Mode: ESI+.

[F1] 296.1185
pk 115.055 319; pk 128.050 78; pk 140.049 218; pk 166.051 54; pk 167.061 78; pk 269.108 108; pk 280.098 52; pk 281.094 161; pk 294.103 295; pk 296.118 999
The ion is C20H14N3+. Likely class: Harmala alkaloids. It comes off at 608 s.
Peaks:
- 296.118 precursor
- 281.094 C19H11N3+•
- 269.108 C19H13N2+ (HCN lost)
- 167.061 C11H7N2+
- 140.049 C10H6N+
- 128.050 C9H6N+
- 115.055 C9H7+

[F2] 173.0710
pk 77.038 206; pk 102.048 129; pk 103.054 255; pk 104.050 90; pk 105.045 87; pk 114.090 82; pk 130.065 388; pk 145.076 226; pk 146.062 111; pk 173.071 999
Likely formula C10H8N2O ([M+H]+, ion C10H9N2O+). Likely class: Quinolines and derivatives. It comes off at 291 s.
Possible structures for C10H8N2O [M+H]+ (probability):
- quinoline-4-carboxamide, NC(=O)c1ccnc2ccccc12 (0.47)
- other (0.53)
Peaks:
- 173.071 precursor
- 145.076 C9H9N2+ (CO lost)
- 130.065 C9H8N+ (HNCO lost)
- 105.045 C6H5N2+ (C4H4O lost)
- 104.050 C7H6N+ (C3H3NO lost)
- 103.054 C8H7+ (C2H2N2O lost)
- 77.038 C6H5+ (C4H4N2O lost)

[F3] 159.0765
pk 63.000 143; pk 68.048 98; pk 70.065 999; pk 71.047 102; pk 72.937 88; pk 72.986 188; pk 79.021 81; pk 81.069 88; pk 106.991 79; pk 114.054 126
Likely formula C6H10N2O3 ([M+H]+, ion C6H11N2O3+). It comes off at 221 s.
Peaks:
- 114.054 C5H8NO2+ (CH3NO lost)
- 70.065 C4H8N+ (C2H3NO3 lost)

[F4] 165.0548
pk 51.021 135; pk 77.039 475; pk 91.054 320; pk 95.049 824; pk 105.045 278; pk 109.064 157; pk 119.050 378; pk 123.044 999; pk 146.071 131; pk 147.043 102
The ion is C9H9O3+. It comes off at 119 s.
Peaks:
- 123.044 C7H7O2+ (C2H2O lost)
- 119.050 C8H7O+ (CH2O2 lost)
- 109.064 C7H9O+ (C2O2 lost)
- 95.049 C6H7O+ (C3H2O2 lost)
- 91.054 C7H7+ (C2H2O3 lost)
- 77.039 C6H5+ (C3H4O3 lost)

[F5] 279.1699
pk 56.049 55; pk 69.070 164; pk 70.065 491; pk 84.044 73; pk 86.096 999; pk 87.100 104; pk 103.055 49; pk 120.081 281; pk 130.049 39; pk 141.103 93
Level 3: C15H22N2O3 | [M+H]+ | H-Leu-Phe-OH or isomer | CC(C)CC(N)C(=O)NC(Cc1ccccc1)C(=O)O. (Carboxylic acids and derivatives). It comes off at 468 s.
Peaks:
- 141.103 C7H13N2O+
- 120.081 C8H10N+
- 86.096 C5H12N+
- 84.044 C4H6NO+
- 70.065 C4H8N+
- 69.070 C5H9+

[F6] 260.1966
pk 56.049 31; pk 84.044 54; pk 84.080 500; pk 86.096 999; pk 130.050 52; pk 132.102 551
The ion is C12H26N3O3+. Likely class: Carboxylic acids and derivatives. It comes off at 111 s.
Peaks:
- 132.102 C6H14NO2+
- 130.050 C5H8NO3+
- 86.096 C5H12N+
- 84.080 C5H10N+
- 84.044 C4H6NO+

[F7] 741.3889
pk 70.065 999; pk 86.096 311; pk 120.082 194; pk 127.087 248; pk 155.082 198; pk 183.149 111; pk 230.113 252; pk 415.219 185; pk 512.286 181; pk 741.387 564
Level 4: C40H49FN8O5 | [M+H]+. It comes off at 517 s.
Peaks:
- 741.387 precursor
- 230.113 C9H16N3O4+
- 183.149 C10H19N2O+
- 127.087 C6H11N2O+
- 86.096 C5H12N+
- 70.065 C4H8N+

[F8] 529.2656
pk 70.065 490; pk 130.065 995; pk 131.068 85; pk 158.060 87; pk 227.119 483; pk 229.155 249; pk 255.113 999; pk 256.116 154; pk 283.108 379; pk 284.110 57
The ion is C27H37N4O7+. Another ion of the same compound would help confirm this. It comes off at 662 s.
Peaks:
- 283.108 C16H15N2O3+
- 255.113 C15H15N2O2+
- 229.155 C11H21N2O3+
- 227.119 C14H15N2O+
- 158.060 C10H8NO+
- 130.065 C9H8N+
- 70.065 C4H8N+

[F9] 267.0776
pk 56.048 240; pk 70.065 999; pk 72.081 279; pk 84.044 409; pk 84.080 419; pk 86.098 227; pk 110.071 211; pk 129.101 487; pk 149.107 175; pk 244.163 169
Likely formula C10H16N2O3S ([M+Na]+, ion C10H16N2NaO3S+). Likely class: Carboxylic acids and derivatives. Another ion of the same compound would help confirm this. It comes off at 325 s.
Peaks:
- 149.107 C9H13N2+
- 84.080 C5H10N+
- 84.044 C4H6NO+
- 72.081 C4H10N+
- 70.065 C4H8N+

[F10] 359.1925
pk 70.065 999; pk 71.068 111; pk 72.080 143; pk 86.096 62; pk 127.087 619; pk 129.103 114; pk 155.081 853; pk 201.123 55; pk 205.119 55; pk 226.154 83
Likely formula C15H26N4O6 ([M+H]+, ion C15H27N4O6+). Likely class: Polypeptides. It comes off at 209 s.
Possible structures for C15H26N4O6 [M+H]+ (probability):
- CC(C)C(NC(=O)C1CCCN1C(=O)CN)C(=O)NC(CO)C(=O)O (in silico) (0.19)
- other (0.81)
Peaks:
- 226.154 C11H20N3O2+
- 205.119 C8H17N2O4+
- 201.123 C9H17N2O3+
- 155.081 C7H11N2O2+
- 129.103 C6H13N2O+
- 127.087 C6H11N2O+
- 86.096 C5H12N+
- 72.080 C4H10N+
- 70.065 C4H8N+

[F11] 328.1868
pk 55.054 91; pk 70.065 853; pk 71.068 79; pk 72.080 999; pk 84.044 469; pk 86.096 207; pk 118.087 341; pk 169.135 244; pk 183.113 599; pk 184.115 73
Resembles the [M+H]+ spectrum of Pyroglutamylvaline (CC(C)C(NC(=O)C1CCC(=O)N1)C(=O)O, m/z 229.1183); the precursor differs by +C5H9NO. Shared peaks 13, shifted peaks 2. Formula C15H25N3O5, [M+H]+. The link is tentative. It comes off at 454 s.
Peaks:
- 183.113 C9H15N2O2+
- 169.135 C9H17N2O+
- 118.087 C5H12NO2+
- 86.096 C5H12N+
- 84.044 C4H6NO+
- 72.080 C4H10N+
- 70.065 C4H8N+
- 55.054 C4H7+

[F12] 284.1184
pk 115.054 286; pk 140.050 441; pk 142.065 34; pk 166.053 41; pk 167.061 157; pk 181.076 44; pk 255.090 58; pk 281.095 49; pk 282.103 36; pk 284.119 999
Likely formula C19H13N3 ([M+H]+, ion C19H14N3+). It comes off at 635 s.
Possible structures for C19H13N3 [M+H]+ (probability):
- Eudistomin U, c1ccc2c(-c3nccc4c3[nH]c3ccccc34)c[nH]c2c1 (0.29)
- Marinoquinoline E, c1ccc2c(c1)nc(-c1c[nH]c3ccccc13)c1[nH]ccc12 (0.10)
- 1-(2H-indol-3-yl)-9H-pyrido[3,4-b]indole, c1ccc2c(c1)=NCC=2c1nccc2c1[nH]c1ccccc12 (0.04)
- other (0.57)
Peaks:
- 284.119 precursor
- 181.076 C12H9N2+
- 167.061 C11H7N2+
- 142.065 C10H8N+
- 140.050 C10H6N+
- 115.054 C9H7+

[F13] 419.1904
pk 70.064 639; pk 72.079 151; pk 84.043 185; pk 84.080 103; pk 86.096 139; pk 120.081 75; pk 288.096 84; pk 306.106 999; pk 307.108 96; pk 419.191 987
Likely formula C18H28N4O6 ([M+Na]+, ion C18H28N4NaO6+). It comes off at 468 s.
Peaks:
- 419.191 precursor
- 306.106 C12H17N3NaO5+
- 288.096 C12H15N3NaO4+
- 120.081 C8H10N+
- 86.096 C5H12N+
- 70.064 C4H8N+

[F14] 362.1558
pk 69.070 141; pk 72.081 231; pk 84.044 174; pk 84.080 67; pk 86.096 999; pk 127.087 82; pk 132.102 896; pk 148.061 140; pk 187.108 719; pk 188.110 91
Likely formula C14H23N3O8 ([M+H]+, ion C14H24N3O8+). Likely class: Polypeptides. It comes off at 91 s.
Peaks:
- 187.108 C8H15N2O3+
- 148.061 C5H10NO4+
- 132.102 C6H14NO2+
- 127.087 C6H11N2O+
- 86.096 C5H12N+
- 84.080 C5H10N+
- 84.044 C4H6NO+
- 72.081 C4H10N+
- 69.070 C5H9+

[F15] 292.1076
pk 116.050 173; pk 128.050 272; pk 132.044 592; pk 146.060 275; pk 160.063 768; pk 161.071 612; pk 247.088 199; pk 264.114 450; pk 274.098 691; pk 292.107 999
Likely formula C17H13N3O2 ([M+H]+, ion C17H14N3O2+). Likely class: Diazanaphthalenes. It comes off at 619 s.
Possible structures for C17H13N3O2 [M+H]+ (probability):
- O=C1Nc2ccccc2C1Cc1nc2ccccc2c(=O)[nH]1 (in silico) (0.13)
- O=c1c2ccccc2nc2n1C1Nc3ccccc3C1(O)C2 (0.08)
- other (0.79)
Peaks:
- 292.107 precursor
- 274.098 C17H12N3O+ (H2O lost)
- 264.114 C16H14N3O+ (CO lost)
- 247.088 C16H11N2O+ (CH3NO lost)
- 161.071 C9H9N2O+
- 160.063 C9H8N2O+•
- 146.060 C9H8NO+
- 132.044 C8H6NO+
- 128.050 C9H6N+
- 116.050 C8H6N+

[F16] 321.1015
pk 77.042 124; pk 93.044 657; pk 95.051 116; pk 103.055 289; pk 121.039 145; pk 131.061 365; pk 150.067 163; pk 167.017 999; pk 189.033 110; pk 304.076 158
Likely formula C14H16N4O3S ([M+H]+, ion C14H17N4O3S+). It comes off at 741 s.
Possible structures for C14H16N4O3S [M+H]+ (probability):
- Cc1cnc(C(=O)NCCc2ccc(S(N)(=O)=O)cc2)cn1 (0.43)
- other (0.57)
Peaks:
- 304.076 C14H14N3O3S+ (NH3 lost)
- 189.033 C6H9N2O3S+
- 167.017 C8H7O2S+
- 131.061 C8H7N2+
- 121.039 C6H5N2O+
- 103.055 C8H7+
- 93.044 C5H5N2+
- 77.042 C3H9S+

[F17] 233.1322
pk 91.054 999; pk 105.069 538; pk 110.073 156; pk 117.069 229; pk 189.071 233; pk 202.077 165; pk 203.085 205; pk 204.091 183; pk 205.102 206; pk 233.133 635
The ion is C18H17+. It comes off at 681 s.
Possible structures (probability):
- C=CC=C1c2ccccc2CCc2ccccc21 as [M+H]+ (0.11)
- OCCC=C1c2ccccc2CCc2ccccc21 as [M+H-H2O]+ (0.03)
- other (0.86)
Peaks:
- 233.133 precursor
- 205.102 C16H13+ (C2H4 lost)
- 203.085 C16H11+ (C2H6 lost)
- 189.071 C15H9+ (C3H8 lost)
- 117.069 C9H9+
- 105.069 C8H9+
- 91.054 C7H7+

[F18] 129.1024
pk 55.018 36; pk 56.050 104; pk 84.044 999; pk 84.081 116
The ion is C6H13N2O+. May be an in-source fragment. It comes off at 96 s.
Peaks:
- 84.081 C5H10N+ (CH3NO lost)
- 84.044 C4H6NO+ (C2H7N lost)
- 56.050 C3H6N+ (C3H7NO lost)

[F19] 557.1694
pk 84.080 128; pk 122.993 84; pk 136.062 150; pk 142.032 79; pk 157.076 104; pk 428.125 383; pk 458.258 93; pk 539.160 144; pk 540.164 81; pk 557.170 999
Likely formula C20H30N4O13 ([M+Na]+, ion C20H30N4NaO13+). Another ion of the same compound would help confirm this. It comes off at 114 s.
Peaks:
- 557.170 precursor
- 539.160 C20H28N4NaO12+ (H2O lost)
- 157.076 C10H9N2+
- 136.062 C7H8N2O+•
- 122.993 C2H3O6+
- 84.080 C5H10N+

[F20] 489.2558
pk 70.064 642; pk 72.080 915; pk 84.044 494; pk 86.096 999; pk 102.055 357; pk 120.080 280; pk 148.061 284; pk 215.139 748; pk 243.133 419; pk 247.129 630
Likely formula C21H36N4O9 ([M+H]+, ion C21H37N4O9+). Likely class: Polypeptides. It comes off at 394 s.
Peaks:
- 247.129 C10H19N2O5+
- 243.133 C11H19N2O4+
- 215.139 C10H19N2O3+
- 148.061 C5H10NO4+
- 120.080 C8H10N+
- 102.055 C4H8NO2+
- 86.096 C5H12N+
- 84.044 C4H6NO+
- 72.080 C4H10N+
- 70.064 C4H8N+

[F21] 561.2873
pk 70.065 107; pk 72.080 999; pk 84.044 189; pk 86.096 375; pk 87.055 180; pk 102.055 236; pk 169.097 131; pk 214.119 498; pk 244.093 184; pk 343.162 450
Likely formula C23H40N6O10 ([M+H]+, ion C23H41N6O10+). Likely class: Carboxylic acids and derivatives. It comes off at 379 s.
Peaks:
- 244.093 C9H14N3O5+
- 214.119 C9H16N3O3+
- 169.097 C8H13N2O2+
- 102.055 C4H8NO2+
- 87.055 C3H7N2O+
- 86.096 C5H12N+
- 84.044 C4H6NO+
- 72.080 C4H10N+
- 70.065 C4H8N+

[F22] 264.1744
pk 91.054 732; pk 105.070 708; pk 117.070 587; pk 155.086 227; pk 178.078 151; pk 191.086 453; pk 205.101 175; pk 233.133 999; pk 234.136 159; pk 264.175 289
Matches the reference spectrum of Nortriptyline. Formula C19H21N, ion [M+H]+, structure CNCCC=C1c2ccccc2CCc2ccccc21. Stereochemistry is not determined. Belongs to Benzenoids > Dibenzocycloheptenes. It comes off at 679 s.
Peaks:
- 264.175 precursor
- 233.133 C18H17+ (CH5N lost)
- 205.101 C16H13+ (C3H9N lost)
- 191.086 C15H11+ (C4H11N lost)
- 178.078 C14H10+•
- 155.086 C12H11+
- 117.070 C9H9+
- 105.070 C8H9+
- 91.054 C7H7+ benzyl/tropylium

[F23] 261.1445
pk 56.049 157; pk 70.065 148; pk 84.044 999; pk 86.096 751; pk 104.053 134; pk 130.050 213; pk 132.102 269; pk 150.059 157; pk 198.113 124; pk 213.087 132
Tentative: gamma-Glutamylleucine (C11H20N2O5, [M+H]+), CC(C)CC(N=C(O)CCC(N)C(=O)O)C(=O)O, or a close isomer. Class: Carboxylic acids and derivatives. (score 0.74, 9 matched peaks). It comes off at 379 s.
Peaks:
- 198.113 C10H16NO3+ (CH5NO2 lost)
- 132.102 C6H14NO2+
- 130.050 C5H8NO3+
- 86.096 C5H12N+
- 84.044 C4H6NO+

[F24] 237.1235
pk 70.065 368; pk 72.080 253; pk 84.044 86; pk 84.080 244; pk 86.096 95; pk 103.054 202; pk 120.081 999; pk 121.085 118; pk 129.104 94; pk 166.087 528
Likely formula C12H16N2O3 ([M+H]+, ion C12H17N2O3+). Likely class: Carboxylic acids and derivatives. It comes off at 361 s.
Possible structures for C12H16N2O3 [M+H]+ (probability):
- Ala-phe, CC(N)C(=O)NC(Cc1ccccc1)C(=O)O (0.26)
- beta-Ala-Phe, NCCC(=O)NC(Cc1ccccc1)C(=O)O (0.05)
- 2-[[2-(methylamino)acetyl]amino]-3-phenylpropanoic acid, CNCC(=O)NC(Cc1ccccc1)C(=O)O (in silico) (0.03)
- other (0.66)
Peaks:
- 166.087 C9H12NO2+ (C3H5NO lost)
- 120.081 C8H10N+
- 103.054 C8H7+
- 86.096 C5H12N+
- 84.080 C5H10N+
- 84.044 C4H6NO+
- 72.080 C4H10N+
- 70.065 C4H8N+

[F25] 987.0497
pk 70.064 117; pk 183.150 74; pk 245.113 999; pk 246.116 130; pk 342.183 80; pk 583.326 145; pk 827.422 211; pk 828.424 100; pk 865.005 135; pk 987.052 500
Unknown. It comes off at 660 s.

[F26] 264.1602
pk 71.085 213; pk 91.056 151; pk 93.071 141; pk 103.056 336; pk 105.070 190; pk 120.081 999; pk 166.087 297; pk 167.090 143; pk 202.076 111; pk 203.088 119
Likely formula C15H21NO3 ([M+H]+, ion C15H22NO3+). Likely class: Carboxylic acids and derivatives. It comes off at 726 s.
Possible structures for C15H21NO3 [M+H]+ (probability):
- 2-(4-methylpentanoylamino)-3-phenylpropanoic acid, CC(C)CCC(=O)NC(Cc1ccccc1)C(=O)O (0.29)
- CC(C)(C)OC(=O)NC(Cc1ccccc1)C1CO1 (0.12)
- Phe-C6:0, CCCCCC(=O)NC(Cc1ccccc1)C(=O)O (0.05)
- 2-(2-methylpentanoylamino)-3-phenylpropanoic acid, CCCC(C)C(=O)NC(Cc1ccccc1)C(=O)O (0.03)
- other (0.51)
Peaks:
- 166.087 C9H12NO2+ (C6H10O lost)
- 120.081 C8H10N+
- 105.070 C8H9+
- 93.071 C7H9+
- 71.085 C5H11+

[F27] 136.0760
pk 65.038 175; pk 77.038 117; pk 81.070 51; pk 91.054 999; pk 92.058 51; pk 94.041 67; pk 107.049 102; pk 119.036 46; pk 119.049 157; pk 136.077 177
The ion is C8H10NO+. May be an in-source fragment. It comes off at 87 s.
Peaks:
- 136.077 precursor
- 119.049 C8H7O+ (NH3 lost)
- 107.049 C7H7O+ (CH3N lost)
- 91.054 C7H7+ (CH3NO lost)
- 81.070 C6H9+ (C2HNO lost)
- 77.038 C6H5+ (C2H5NO lost)
- 65.038 C5H5+ (C3H5NO lost)

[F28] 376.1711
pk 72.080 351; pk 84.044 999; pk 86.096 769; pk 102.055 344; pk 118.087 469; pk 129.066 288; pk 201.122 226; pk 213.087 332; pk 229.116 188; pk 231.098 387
Likely formula C15H25N3O8 ([M+H]+, ion C15H26N3O8+). It comes off at 290 s.
Peaks:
- 231.098 C9H15N2O5+
- 213.087 C9H13N2O4+
- 129.066 C5H9N2O2+
- 118.087 C5H12NO2+
- 102.055 C4H8NO2+
- 86.096 C5H12N+
- 84.044 C4H6NO+
- 72.080 C4H10N+

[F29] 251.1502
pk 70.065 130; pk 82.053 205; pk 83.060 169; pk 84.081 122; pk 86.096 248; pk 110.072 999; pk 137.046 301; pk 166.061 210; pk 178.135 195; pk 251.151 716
The ion is C12H19N4O2+. Likely class: Carboxylic acids and derivatives. It comes off at 331 s.
Peaks:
- 251.151 precursor
- 178.135 C10H16N3+ (C2H3NO2 lost)
- 166.061 C7H8N3O2+ (C5H11N lost)
- 137.046 C5H5N4O+
- 110.072 C5H8N3+
- 86.096 C5H12N+
- 84.081 C5H10N+
- 83.060 C4H7N2+
- 70.065 C4H8N+

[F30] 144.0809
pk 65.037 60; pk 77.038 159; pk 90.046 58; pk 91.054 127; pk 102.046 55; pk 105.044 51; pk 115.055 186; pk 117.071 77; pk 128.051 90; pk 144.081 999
The ion is C10H10N+. It comes off at 413 s.
Peaks:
- 144.081 precursor
- 117.071 C9H9+ (HCN lost)
- 115.055 C9H7+ (CH3N lost)
- 102.046 C8H6+•
- 91.054 C7H7+ (C3H3N lost)
- 90.046 C7H6+•
- 77.038 C6H5+ (C4H5N lost)

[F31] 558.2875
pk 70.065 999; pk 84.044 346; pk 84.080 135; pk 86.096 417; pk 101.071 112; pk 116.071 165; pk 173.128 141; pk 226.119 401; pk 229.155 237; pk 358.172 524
Likely formula C23H39N7O9 ([M+H]+, ion C23H40N7O9+). Likely class: Polypeptides. It comes off at 360 s.
Possible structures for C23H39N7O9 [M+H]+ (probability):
- CC(C)CC(NC(=O)C(N)CO)C(=O)N1CCCC1C(=O)NC(CCC(N)=O)C(=O)NC(CC(N)=O)C(=O)O (0.11)
- CCC(C)C(NC(=O)C(N)CO)C(=O)N1CCCC1C(=O)NC(CCC(N)=O)C(=O)NC(CC(N)=O)C(=O)O (in silico) (0.03)
- other (0.86)
Peaks:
- 358.172 C14H24N5O6+
- 229.155 C11H21N2O3+
- 226.119 C10H16N3O3+
- 116.071 C5H10NO2+
- 101.071 C4H9N2O+
- 86.096 C5H12N+
- 84.080 C5H10N+
- 84.044 C4H6NO+
- 70.065 C4H8N+

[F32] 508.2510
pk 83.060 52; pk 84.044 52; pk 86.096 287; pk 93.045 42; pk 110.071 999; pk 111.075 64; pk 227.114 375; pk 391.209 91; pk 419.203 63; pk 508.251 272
Likely formula C22H33N7O7 ([M+H]+, ion C22H34N7O7+). It comes off at 409 s.
Possible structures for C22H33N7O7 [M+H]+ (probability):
- CCC(C)C(NC(=O)CNC(=O)C1CCC(=O)N1)C(=O)NC(Cc1cnc[nH]1)C(=O)NC(C)C(=O)O (in silico) (0.18)
- other (0.82)
Peaks:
- 508.251 precursor
- 419.203 C19H27N6O5+ (C3H7NO2 lost)
- 391.209 C18H27N6O4+
- 227.114 C9H15N4O3+
- 110.071 C5H8N3+
- 93.045 C5H5N2+
- 86.096 C5H12N+
- 84.044 C4H6NO+
- 83.060 C4H7N2+

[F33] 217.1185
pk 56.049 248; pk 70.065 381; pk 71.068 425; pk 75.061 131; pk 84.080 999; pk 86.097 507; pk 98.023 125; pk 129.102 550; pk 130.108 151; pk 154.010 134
The ion is C9H17N2O4+. Likely class: Carboxylic acids and derivatives. It comes off at 149 s.
Peaks:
- 129.102 C6H13N2O+ (C3H4O3 lost)
- 98.023 C4H4NO2+
- 86.097 C5H12N+
- 84.080 C5H10N+
- 70.065 C4H8N+
- 56.049 C3H6N+

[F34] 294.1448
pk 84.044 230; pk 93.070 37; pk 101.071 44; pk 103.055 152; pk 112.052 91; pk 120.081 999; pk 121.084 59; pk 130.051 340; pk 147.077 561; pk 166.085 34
Formula C14H19N3O4, ion [M+H]+. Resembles Phe-Gln (c1ccccc1CC(N)C(=O)NC(CCC(N)=O)C(=O)O) but not peak for peak; possibly an isomer. Compound class: Organic acids and derivatives / Carboxylic acids and derivatives. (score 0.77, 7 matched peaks). It comes off at 216 s.
Peaks:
- 147.077 C5H11N2O3+
- 130.051 C5H8NO3+
- 120.081 C8H10N+
- 84.044 C4H6NO+

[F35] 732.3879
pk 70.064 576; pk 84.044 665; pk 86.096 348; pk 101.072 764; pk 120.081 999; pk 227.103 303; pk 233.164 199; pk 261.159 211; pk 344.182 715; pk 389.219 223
Likely formula C35H53N7O10 ([M+H]+, ion C35H54N7O10+). Likely class: Carboxylic acids and derivatives. It comes off at 516 s.
Possible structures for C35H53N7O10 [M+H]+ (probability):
- CC(C)CC(NC(=O)C(N)Cc1ccccc1)C(=O)NC(CCC(N)=O)C(=O)N1CCCC1C(=O)NC(CCC(=O)O)C(=O)NC(C(=O)O)C(C)C (in silico) (0.19)
- other (0.81)
Peaks:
- 389.219 C20H29N4O4+
- 227.103 C10H15N2O4+
- 120.081 C8H10N+
- 101.072 C4H9N2O+
- 86.096 C5H12N+
- 84.044 C4H6NO+
- 70.064 C4H8N+

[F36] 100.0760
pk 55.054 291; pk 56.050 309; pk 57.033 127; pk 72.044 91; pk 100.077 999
The ion is C5H10NO+. May be an in-source fragment. It comes off at 252 s.
Peaks:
- 100.077 precursor
- 72.044 C3H6NO+ (C2H4 lost)
- 57.033 C3H5O+ (C2H5N lost)
- 56.050 C3H6N+ (C2H4O lost)
- 55.054 C4H7+ (CH3NO lost)

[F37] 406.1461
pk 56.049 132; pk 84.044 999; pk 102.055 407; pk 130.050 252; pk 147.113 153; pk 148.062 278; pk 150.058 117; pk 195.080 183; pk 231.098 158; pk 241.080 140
Likely formula C15H23N3O10 ([M+H]+, ion C15H24N3O10+). It comes off at 96 s.
Possible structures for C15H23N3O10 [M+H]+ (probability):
- H-Glu-Glu-Glu-OH, NC(CCC(=O)O)C(=O)NC(CCC(=O)O)C(=O)NC(CCC(=O)O)C(=O)O (0.49)
- NC(CCC(=O)O)C(=O)OC(=O)CCC(N)C(=O)OC(=O)C(N)CCC(=O)O (0.03)
- other (0.48)
Peaks:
- 231.098 C9H15N2O5+
- 147.113 C6H15N2O2+
- 130.050 C5H8NO3+
- 102.055 C4H8NO2+
- 84.044 C4H6NO+
- 56.049 C3H6N+

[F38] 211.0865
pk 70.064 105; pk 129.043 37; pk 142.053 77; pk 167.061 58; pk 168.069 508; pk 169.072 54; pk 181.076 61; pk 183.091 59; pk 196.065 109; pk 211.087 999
Likely formula C13H10N2O ([M+H]+, ion C13H11N2O+). It comes off at 385 s.
Possible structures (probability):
- 1-Methoxyphenazine, COc1cccc2nc3ccccc3nc12 as [M+H]+ (0.05)
- 2-Methoxyphenazine, COc1ccc2nc3ccccc3nc2c1 as [M+H]+ (0.05)
- C[n+]1c2ccccc2nc2cc(O)ccc21 as [M]+ (0.03)
- other (0.87)
Peaks:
- 211.087 precursor
- 183.091 C12H11N2+ (CO lost)
- 181.076 C12H9N2+ (CH2O lost)
- 168.069 C11H8N2+•
- 167.061 C11H7N2+ (C2H4O lost)
- 142.053 C9H6N2+•

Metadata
Species: Pseudomonas aeruginosa
Mass spectrometer: timsTOF Pro
Method: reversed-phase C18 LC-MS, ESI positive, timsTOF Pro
Extract: methanol
Material: bacterial cell pellet
Time: grown to OD600 about 2
Strain: isolate ESP058
Medium: LB medium
Study: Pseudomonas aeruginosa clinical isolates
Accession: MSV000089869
